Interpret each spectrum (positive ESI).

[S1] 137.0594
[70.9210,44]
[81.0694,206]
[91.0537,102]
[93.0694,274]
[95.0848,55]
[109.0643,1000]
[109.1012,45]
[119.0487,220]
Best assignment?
Composition C8H9O2+; not identified further. Retention 234 s.
Peak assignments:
81.0694: C6H9+
91.0537: C7H7+
93.0694: C7H9+
109.0643: C7H9O+
119.0487: C8H7O+

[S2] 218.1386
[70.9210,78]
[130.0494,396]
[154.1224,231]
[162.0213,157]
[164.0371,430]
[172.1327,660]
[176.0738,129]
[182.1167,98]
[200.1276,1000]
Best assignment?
Composition C10H20NO4+; not identified further. Likely class: Carboxylic acids and derivatives. Retention 240 s.
Peak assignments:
130.0494: C5H8NO3+
154.1224: C9H16NO+
172.1327: C9H18NO2+
182.1167: C10H16NO2+
200.1276: C10H18NO3+

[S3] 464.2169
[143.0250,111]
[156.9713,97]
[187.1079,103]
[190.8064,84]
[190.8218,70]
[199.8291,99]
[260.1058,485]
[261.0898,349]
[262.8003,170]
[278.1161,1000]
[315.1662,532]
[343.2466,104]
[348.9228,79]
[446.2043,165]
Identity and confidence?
Likely formula C18H33N5O7S ([M+H]+, ion C18H34N5O7S+). Retention 250 s.
Peak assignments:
187.1079: C8H15N2O3+
260.1058: C10H18N3O3S+
261.0898: C10H17N2O4S+
278.1161: C10H20N3O4S+
315.1662: C13H23N4O5+
446.2043: C18H32N5O6S+

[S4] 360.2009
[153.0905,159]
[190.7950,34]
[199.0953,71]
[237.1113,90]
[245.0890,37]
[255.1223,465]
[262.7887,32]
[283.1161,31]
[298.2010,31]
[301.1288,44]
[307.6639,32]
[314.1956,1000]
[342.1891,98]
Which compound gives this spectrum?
Likely formula C17H29NO7 ([M+H]+, ion C17H30NO7+). Retention 254 s.
Peak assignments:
153.0905: C9H13O2+
199.0953: C10H15O4+
255.1223: C13H19O5+
314.1956: C16H28NO5+
342.1891: C17H28NO6+

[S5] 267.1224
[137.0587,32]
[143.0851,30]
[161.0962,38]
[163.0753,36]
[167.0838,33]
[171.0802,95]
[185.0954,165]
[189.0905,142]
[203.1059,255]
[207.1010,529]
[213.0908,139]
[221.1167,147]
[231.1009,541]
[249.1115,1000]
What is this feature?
Likely formula C14H18O5 ([M+H]+, ion C14H19O5+). Retention 268 s.
Peak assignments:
171.0802: C12H11O+
185.0954: C13H13O+
189.0905: C12H13O2+
203.1059: C13H15O2+
207.1010: C12H15O3+
213.0908: C14H13O2+
221.1167: C13H17O3+
231.1009: C14H15O3+
249.1115: C14H17O4+
Chance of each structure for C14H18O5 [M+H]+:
CC(C)(O)C1Cc2c(ccc(CCC(=O)O)c2O)O1, p=11%
CC(C)(O)C1Cc2ccc(CCC(=O)O)c(O)c2O1, p=9%
CC(C)(O)C1Cc2cc(CCC(=O)O)c(O)cc2O1 (in silico), p=4%
something else, p=76%

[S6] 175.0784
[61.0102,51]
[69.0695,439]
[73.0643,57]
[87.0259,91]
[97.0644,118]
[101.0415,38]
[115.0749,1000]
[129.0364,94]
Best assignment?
Composition C8H15O2S+; not identified further. Retention 276 s.
Peak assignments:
61.0102: C2H5S+
69.0695: C5H9+
73.0643: C4H9O+
87.0259: C4H7S+
97.0644: C6H9O+
115.0749: C6H11O2+
129.0364: C6H9OS+

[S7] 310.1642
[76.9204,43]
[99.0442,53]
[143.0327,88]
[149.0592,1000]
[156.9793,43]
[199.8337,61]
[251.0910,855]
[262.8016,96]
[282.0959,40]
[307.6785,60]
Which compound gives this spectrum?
Composition C16H24NO5+; not identified further. Retention 284 s.
Peak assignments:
99.0442: C5H7O2+
149.0592: C9H9O2+
251.0910: C13H15O5+

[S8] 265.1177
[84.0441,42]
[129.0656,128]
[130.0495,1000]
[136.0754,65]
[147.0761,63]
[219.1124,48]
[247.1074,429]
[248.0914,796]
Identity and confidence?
[M+H]+ of C13H16N2O4. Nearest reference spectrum Phenylacetylglutamine, NC(=O)CCC(NC(=O)Cc1ccccc1)C(=O)O; the fit is partial, so an isomer is as likely. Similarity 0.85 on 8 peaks. Retention 287 s.
Peak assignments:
84.0441: C4H6NO+
129.0656: C5H9N2O2+
130.0495: C5H8NO3+
136.0754: C8H10NO+
147.0761: C5H11N2O3+
247.1074: C13H15N2O3+
248.0914: C13H14NO4+

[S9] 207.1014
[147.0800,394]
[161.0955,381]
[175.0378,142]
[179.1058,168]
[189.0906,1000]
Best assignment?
Composition C12H15O3+; not identified further. Retention 295 s.
Peak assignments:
147.0800: C10H11O+
161.0955: C11H13O+
179.1058: C11H15O2+
189.0906: C12H13O2+

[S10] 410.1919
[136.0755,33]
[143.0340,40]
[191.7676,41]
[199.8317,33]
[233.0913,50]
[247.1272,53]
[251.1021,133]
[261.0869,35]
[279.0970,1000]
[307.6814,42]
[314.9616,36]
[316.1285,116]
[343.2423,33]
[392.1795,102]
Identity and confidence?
Likely formula C19H27N3O7 ([M+H]+, ion C19H28N3O7+). Retention 301 s.
Peak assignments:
233.0913: C12H13N2O3+
251.1021: C12H15N2O4+
279.0970: C13H15N2O5+
316.1285: C16H18N3O4+
392.1795: C19H26N3O6+

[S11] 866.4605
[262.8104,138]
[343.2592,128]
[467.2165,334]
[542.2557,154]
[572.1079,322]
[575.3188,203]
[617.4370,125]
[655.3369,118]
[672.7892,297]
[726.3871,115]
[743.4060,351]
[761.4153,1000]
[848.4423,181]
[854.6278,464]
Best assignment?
Unknown. Retention 307 s.

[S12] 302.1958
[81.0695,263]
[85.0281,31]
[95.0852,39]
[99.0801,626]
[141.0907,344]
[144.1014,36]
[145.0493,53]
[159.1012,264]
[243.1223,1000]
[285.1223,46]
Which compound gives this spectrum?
Composition C15H28NO5+; not identified further. Retention 310 s.
Peak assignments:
81.0695: C6H9+
99.0801: C6H11O+
141.0907: C8H13O2+
145.0493: C6H9O4+
159.1012: C8H15O3+
243.1223: C12H19O5+

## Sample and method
Sample origin: Homo sapiens
Instrument: LTQ Orbitrap
Time: 24 h
Material: urine
Method: positive ionization, DDA, LTQ Orbitrap
Treatment: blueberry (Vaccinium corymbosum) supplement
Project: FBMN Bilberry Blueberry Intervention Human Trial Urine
